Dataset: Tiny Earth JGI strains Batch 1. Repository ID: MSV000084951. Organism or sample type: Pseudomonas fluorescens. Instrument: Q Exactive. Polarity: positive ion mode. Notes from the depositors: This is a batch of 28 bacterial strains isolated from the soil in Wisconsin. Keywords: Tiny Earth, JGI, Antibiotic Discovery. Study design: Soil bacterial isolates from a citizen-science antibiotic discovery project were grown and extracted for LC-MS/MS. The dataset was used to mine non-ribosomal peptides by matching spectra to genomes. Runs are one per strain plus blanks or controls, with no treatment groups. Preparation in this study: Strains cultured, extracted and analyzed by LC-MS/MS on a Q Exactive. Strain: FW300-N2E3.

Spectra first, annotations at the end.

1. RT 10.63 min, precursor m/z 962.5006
70.0660 <78> (C4H8N+)
120.0814 <13> (C8H10N+)
199.1083 <31> (C9H15N2O3+)
217.1342 <48> (C13H17N2O+)
227.1033 <100> (C10H15N2O4+)
245.1291 <28> (C14H17N2O2+)
326.1720 <53> (C15H24N3O5+)
471.2262 <21>
473.2415 <10>
548.2734 <56>
570.2949 <12>
740.4004 <17> (C37H54N7O9+)
792.3949 <47> (C40H54N7O10+ (loss of C8H14N2O2))
962.5001 <9> (C48H68N9O12+ (precursor))
2. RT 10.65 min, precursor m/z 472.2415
70.0660 <100> (C4H8N+)
72.0817 <49> (C4H10N+)
74.0609 <18> (C3H8NO+)
84.0451 <16> (C4H6NO+)
86.0971 <15> (C5H12N+)
102.0556 <19> (C4H8NO2+)
118.0868 <11> (C5H12NO2+)
120.0815 <15> (C8H10N+)
181.0976 <7> (C9H13N2O2+)
208.1086 <25> (C10H14N3O2+)
209.0929 <12> (C10H13N2O3+)
227.1033 <8> (C10H15N2O4+)
229.1189 <19> (C10H17N2O4+)
454.2304 <23> (C20H32N5O7+ (loss of H2O))
3. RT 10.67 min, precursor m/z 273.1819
57.0708 <14> (C4H9+)
83.0612 <13> (C4H7N2+ (loss of C9H18O4))
84.0452 <22> (C4H6NO+ (loss of C9H19NO3))
101.0717 <7> (C4H9N2O+ (loss of C9H16O3))
127.1123 <8> (C8H15O+ (loss of C5H10N2O3))
129.0664 <35> (C5H9N2O2+ (loss of C8H16O2))
130.0504 <100> (C5H8NO3+ (loss of C8H17NO))
144.1388 <11> (C8H18NO+ (loss of C5H7NO3))
147.0769 <35> (C5H11N2O3+ (loss of C8H14O))
4. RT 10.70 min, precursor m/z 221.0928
56.0504 <4> (C3H6N+ (loss of C8H7NO3))
58.0661 <4> (C3H8N+ (loss of C8H5NO3))
101.0716 <18> (C4H9N2O+ (loss of C7H4O2))
121.0290 <67> (C7H5O2+ (loss of C4H8N2O))
176.0712 <36> (C10H10NO2+ (loss of CH3NO))
177.0665 <3> (C9H9N2O2+ (loss of C2H4O))
178.0504 <6> (C9H8NO3+ (loss of C2H5N))
221.0927 <100> (C11H13N2O3+ (precursor))
5. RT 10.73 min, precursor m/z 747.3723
70.0660 <100> (C4H8N+)
86.0972 <21> (C5H12N+)
116.0711 <10> (C5H10NO2+)
136.0759 <6> (C8H10NO+)
233.1291 <66> (C13H17N2O2+)
261.1242 <18> (C14H17N2O3+)
376.1875 <8> (C19H26N3O5+)
6. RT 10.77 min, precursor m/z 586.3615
70.0660 <100> (C4H8N+)
86.0972 <32> (C5H12N+)
126.0556 <4> (C6H8NO2+)
183.1500 <30> (C10H19N2O+)
211.1447 <38> (C11H19N2O2+)
230.1142 <6> (C9H16N3O4+)
263.1398 <93> (C14H19N2O3+)
324.2289 <11> (C17H30N3O3+)
376.2238 <7> (C20H30N3O4+)
586.3624 <15> (C31H48N5O6+ (precursor))
7. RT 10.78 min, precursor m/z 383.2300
70.0660 <100> (C4H8N+)
72.0817 <7> (C4H10N+)
86.0971 <19> (C5H12N+)
116.0712 <23> (C5H10NO2+)
127.0873 <21> (C6H11N2O+)
155.0819 <20> (C7H11N2O2+)
183.1499 <4> (C10H19N2O+)
229.1552 <72> (C11H21N2O3+ (loss of C7H10N2O2))
286.1766 <17> (C13H24N3O4+ (loss of C5H7NO))
383.2288 <40> (C18H31N4O5+ (precursor))
8. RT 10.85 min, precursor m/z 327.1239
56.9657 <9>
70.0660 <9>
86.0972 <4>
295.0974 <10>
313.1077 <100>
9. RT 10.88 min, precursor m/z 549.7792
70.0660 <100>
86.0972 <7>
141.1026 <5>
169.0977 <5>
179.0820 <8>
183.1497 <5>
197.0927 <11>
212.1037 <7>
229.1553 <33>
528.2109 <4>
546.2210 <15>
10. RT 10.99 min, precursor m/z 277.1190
56.0504 <5> (C3H6N+)
58.0661 <11> (C3H8N+)
70.0660 <9> (C4H8N+)
84.0452 <11> (C4H6NO+ (loss of C10H11NO3))
100.0764 <26> (C5H10NO+ (loss of C9H7NO3))
121.0290 <50> (C7H5O2+ (loss of C7H12N2O2))
157.0976 <25> (C7H13N2O2+ (loss of C7H4O2))
176.0712 <23> (C10H10NO2+ (loss of C4H7NO2))
178.0505 <10> (C9H8NO3+ (loss of C5H9NO))
204.0665 <5> (C11H10NO3+ (loss of C3H7NO))
211.1447 <3>
233.0927 <5> (C12H13N2O3+ (loss of C2H4O))
235.1697 <4>
277.1190 <100> (C14H17N2O4+ (precursor))
11. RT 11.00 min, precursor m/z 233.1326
57.0708 <24> (C4H9+ (loss of C6H12N2O2S))
72.0453 <7> (C3H6NO+ (loss of C7H15NOS))
78.0381 <6> (C2H8NS+ (loss of C8H13NO2))
85.0656 <23> (C5H9O+ (loss of C5H12N2OS))
102.0378 <10> (C4H8NS+ (loss of C6H13NO2))
114.0378 <6> (C5H8NS+ (loss of C5H13NO2))
114.0919 <8> (C6H12NO+ (loss of C4H9NOS))
131.0643 <10> (C5H11N2S+ (loss of C5H10O2))
132.0483 <16> (C5H10NOS+ (loss of C5H11NO))
149.0749 <65> (C5H13N2OS+ (loss of C5H8O))
156.1024 <100> (C8H14NO2+ (loss of C2H7NS))
233.1324 <21> (C10H21N2O2S+ (precursor))
12. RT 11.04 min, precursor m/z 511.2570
70.0660 <73> (C4H8N+)
86.0972 <6> (C5H12N+)
120.0814 <7> (C8H10N+)
130.0654 <12> (C9H8N+)
136.0761 <8> (C8H10NO+)
155.0820 <6> (C7H11N2O2+)
183.1499 <5> (C10H19N2O+)
227.1185 <55> (C14H15N2O+)
229.1552 <16> (C11H21N2O3+)
230.1142 <5> (C9H16N3O4+)
255.1135 <100> (C15H15N2O2+)
283.1084 <36> (C16H15N2O3+)
380.1616 <6> (C21H22N3O4+ (loss of C6H13NO2))
13. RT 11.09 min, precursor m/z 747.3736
70.0660 <100> (C4H8N+)
86.0972 <30> (C5H12N+)
116.0711 <7> (C5H10NO2+)
136.0762 <6> (C8H10NO+)
233.1292 <60> (C13H17N2O2+)
261.1238 <15> (C14H17N2O3+)
279.1348 <6> (C14H19N2O4+)
376.1891 <6> (C19H26N3O5+)
14. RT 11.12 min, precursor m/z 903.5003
70.0660 <91> (C4H8N+)
120.0813 <23> (C8H10N+)
136.0762 <14> (C8H10NO+)
155.0819 <47> (C7H11N2O2+)
183.1499 <40> (C10H19N2O+)
211.1446 <20> (C11H19N2O2+)
233.1288 <28> (C13H17N2O2+)
252.1347 <21> (C12H18N3O3+)
261.1243 <16> (C14H17N2O3+)
337.2248 <47> (C17H29N4O3+)
342.2393 <23> (C17H32N3O4+)
365.2196 <33>
496.3145 <92>
903.4995 <100> (C47H67N8O10+ (precursor))
15. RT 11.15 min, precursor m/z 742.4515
70.0660 <100> (C4H8N+)
86.0972 <28> (C5H12N+)
120.0814 <22> (C8H10N+)
127.0871 <29> (C6H11N2O+)
155.0818 <31> (C7H11N2O2+)
183.1499 <68> (C10H19N2O+)
211.1446 <58> (C11H19N2O2+)
217.1346 <19> (C13H17N2O+)
231.1711 <19> (C11H23N2O3+)
245.1295 <6> (C14H17N2O2+)
284.1409 <15> (C16H18N3O2+)
324.2293 <16> (C17H30N3O3+)
441.3084 <23> (C22H41N4O5+)
473.2778 <14> (C25H37N4O5+)
16. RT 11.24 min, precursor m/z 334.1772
58.0661 <5> (C3H8N+)
70.0660 <6> (C4H8N+)
72.0815 <9> (C4H10N+)
84.0452 <6> (C4H6NO+)
114.0920 <27> (C6H12NO+)
115.0872 <7> (C5H11N2O+)
121.0290 <40> (C7H5O2+)
131.1184 <67> (C6H15N2O+)
157.1340 <23> (C8H17N2O+ (loss of C9H7NO3))
176.0713 <15> (C10H10NO2+ (loss of C7H14N2O2))
178.0868 <5> (C10H12NO2+ (loss of C7H12N2O2))
204.0664 <5> (C11H10NO3+ (loss of C6H14N2O))
214.1557 <16> (C10H20N3O2+ (loss of C7H4O2))
334.1769 <100> (C17H24N3O4+ (precursor))
17. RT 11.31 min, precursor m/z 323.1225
70.0661 <21> (C4H8N+)
135.0170 <68> (C4H4N2NaO2+ (loss of C9H16O4))
136.0010 <41> (C4H3NNaO3+ (loss of C9H17NO3))
166.1207 <26> (C8H17NNaO+ (loss of C5H3NO5))
178.0352 <9> (C5H8NO6+ (loss of C8H12NNa))
178.1335 <4>
191.0434 <18> (C7H8N2NaO3+ (loss of C6H12O3))
192.1364 <21> (C10H19NNaO+ (loss of C3HNO5))
201.0754 <5>
242.9689 <4>
249.1384 <5>
261.1224 <17> (C12H18N2NaO3+ (loss of CH2O3))
262.1296 <100>
279.1314 <10>
18. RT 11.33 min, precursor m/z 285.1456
57.0708 <100> (C4H9+)
67.0551 <6> (C5H7+)
87.0560 <11> (C3H7N2O+ (loss of C10H14O4))
109.1019 <11> (C8H13+ (loss of C5H8N2O5))
113.0353 <8> (C4H5N2O2+ (loss of C9H16O3))
127.1123 <32> (C8H15O+ (loss of C5H6N2O4))
141.0299 <65> (C5H5N2O3+ (loss of C8H16O2))
159.0405 <5> (C5H7N2O4+ (loss of C8H14O))
19. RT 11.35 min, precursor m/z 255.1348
55.0300 <6> (C2H3N2+)
57.0708 <91> (C4H9+ (loss of C8H10N2O4))
67.0551 <6> (C5H7+ (loss of C7H12N2O4))
83.0248 <6> (C3H3N2O+ (loss of C9H16O3))
84.0452 <9> (C4H6NO+ (loss of C8H13NO3))
109.1017 <16> (C8H13+ (loss of C4H6N2O4))
112.0398 <4> (C5H6NO2+ (loss of C7H13NO2))
127.1123 <40> (C8H15O+ (loss of C4H4N2O3))
129.0300 <100> (C4H5N2O3+ (loss of C8H14O))
129.0664 <21> (C5H9N2O2+ (loss of C7H10O2))
144.1387 <5>
227.0821 <36>
237.1241 <5> (C12H17N2O3+ (loss of H2O))
255.1343 <6> (C12H19N2O4+ (precursor))
20. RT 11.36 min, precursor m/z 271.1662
57.0708 <80> (C4H9+)
58.0742 <9>
99.0558 <27> (C4H7N2O+ (loss of C9H16O3))
100.0400 <10> (C4H6NO2+ (loss of C9H17NO2))
109.1018 <12> (C8H13+ (loss of C5H10N2O4))
113.0350 <10> (C4H5N2O2+ (loss of C9H18O2))
117.0665 <25> (C4H9N2O2+ (loss of C9H14O2))
127.0508 <47> (C5H7N2O2+ (loss of C8H16O2))
127.1123 <42> (C8H15O+ (loss of C5H8N2O3))
128.0348 <100> (C5H6NO3+ (loss of C8H17NO))
145.0612 <74> (C5H9N2O3+ (loss of C8H14O))
228.1235 <11> (C11H18NO4+ (loss of C2H5N))
243.0772 <26>
271.1659 <29> (C13H23N2O4+ (precursor))

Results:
1 (962.5006): C48H68N9O12+; most likely C48H67N9O12 as [M+H]+. No structure assigned. Class: Carboxylic acids and derivatives. Confidence 0.93.
2 (472.2415): C20H34N5O8+; most likely C20H33N5O8 as [M+H]+. No structure assigned.
3 (273.1819): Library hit: CCCCCCCC(=O)NC(CCC(N)=O)C(=O)O; C13H24N2O4; [M+H]+. Regioisomers cannot be ruled out by MS2.
4 (221.0928): C11H13N2O3+; most likely C11H12N2O3 as [M+H]+. No structure assigned.
Structure candidates for C11H12N2O3 [M+H]+, most likely first: CC1OC(c2ccccc2O)=NC1C(N)=O: 0.48 | CC1N=C(O)C1NC(=O)c1ccccc1O (in silico): 0.05 | none of these: 0.47
5 (747.3723): Ion formula C39H51N6O9+; adduct and structure open. Class: Polypeptides.
6 (586.3615): C31H48N5O6+; most likely C31H47N5O6 as [M+H]+. No structure assigned.
Structure candidates for C31H47N5O6 [M+H]+, most likely first: CC(C)CC(N)C(=O)N1CCCC1C(=O)NC(CC(C)C)C(=O)N1CCCC1C(=O)NC(Cc1ccccc1)C(=O)O: 0.27 | CCC(C)C(NC(=O)C1CCCN1C(=O)C(N)CC(C)C)C(=O)N1CCCC1C(=O)NC(Cc1ccccc1)C(=O)O (in silico): 0.06 | CCC(C)C(N)C(=O)N1CCCC1C(=O)NC(CC(C)C)C(=O)N1CCCC1C(=O)NC(Cc1ccccc1)C(=O)O (in silico): 0.03 | none of these: 0.64
7 (383.2300): C18H31N4O5+; most likely C18H30N4O5 as [M+H]+. No structure assigned. Class: Polypeptides.
Structure candidates for C18H30N4O5 [M+H]+, most likely first: CCC(C)C(NC(=O)C1CCCN1C(=O)CNC(=O)C1CCCN1)C(=O)O (in silico): 0.13 | CC(C)CC(NC(=O)C1CCCN1C(=O)CNC(=O)C1CCCN1)C(=O)O (in silico): 0.05 | none of these: 0.82
8 (327.1239): Not annotated.
9 (549.7792): Unknown.
10 (277.1190): Ion formula C14H17N2O4+; adduct and structure open. Class: Carboxylic acids and derivatives. Confidence 0.96.
11 (233.1326): Ion formula C10H21N2O2S+; adduct and structure open. Class: Carboxylic acids and derivatives.
12 (511.2570): C27H35N4O6+; most likely C27H34N4O6 as [M+H]+. No structure assigned. Confidence 0.94.
13 (747.3736): Ion formula C39H51N6O9+; adduct and structure open. Class: Polypeptides.
14 (903.5003): C47H67N8O10+; most likely C47H66N8O10 as [M+H]+. No structure assigned. Class: Carboxylic acids and derivatives.
Structure candidates for C47H66N8O10 [M+H]+, most likely first: CCC(C)C(NC(=O)C1CCCN1C(=O)CNC(=O)C1CCCN1C(=O)C(Cc1ccccc1)NC(=O)C1CCCN1C(=O)C(N)Cc1ccc(O)cc1)C(=O)NC(CC(C)C)C(=O)O (in silico): 0.09 | CC(C)CC(NC(=O)C(CC(C)C)NC(=O)C1CCCN1C(=O)CNC(=O)C1CCCN1C(=O)C(Cc1ccccc1)NC(=O)C1CCCN1C(=O)C(N)Cc1ccc(O)cc1)C(=O)O (in silico): 0.04 | none of these: 0.87
15 (742.4515): C38H60N7O8+; most likely C38H59N7O8 as [M+H]+. No structure assigned. Class: Polypeptides. Confidence 0.98.
Structure candidates for C38H59N7O8 [M+H]+, most likely first: CCC(C)C(NC(=O)C(NC(=O)C1CCCN1C(=O)C(Cc1ccccc1)NC(=O)C1CCCN1C(=O)CN)C(C)CC)C(=O)NC(C(=O)O)C(C)C: 0.48 | CCC(C)C(NC(=O)C1CCCN1C(=O)C(Cc1ccccc1)NC(=O)C1CCCN1C(=O)CN)C(=O)NC(CC(C)C)C(=O)NC(C(=O)O)C(C)C: 0.12 | none of these: 0.40
16 (334.1772): C17H24N3O4+; most likely C17H23N3O4 as [M+H]+. No structure assigned. Confidence 0.96.
Structure candidates for C17H23N3O4 [M+H]+, most likely first: CC(=O)NCCCCNC(=O)C1N=C(c2ccccc2O)OC1C (in silico): 0.18 | none of these: 0.82
17 (323.1225): Ion formula C13H20N2NaO6+; adduct and structure open. This ion alone may not settle the call.
18 (285.1456): Ion formula C13H21N2O5+; adduct and structure open. Confidence 0.99.
19 (255.1348): C12H19N2O4+; most likely C12H18N2O4 as [M+H]+. No structure assigned. Confidence 0.97.
20 (271.1662): Ion formula C13H23N2O4+; adduct and structure open. Confidence 0.94.
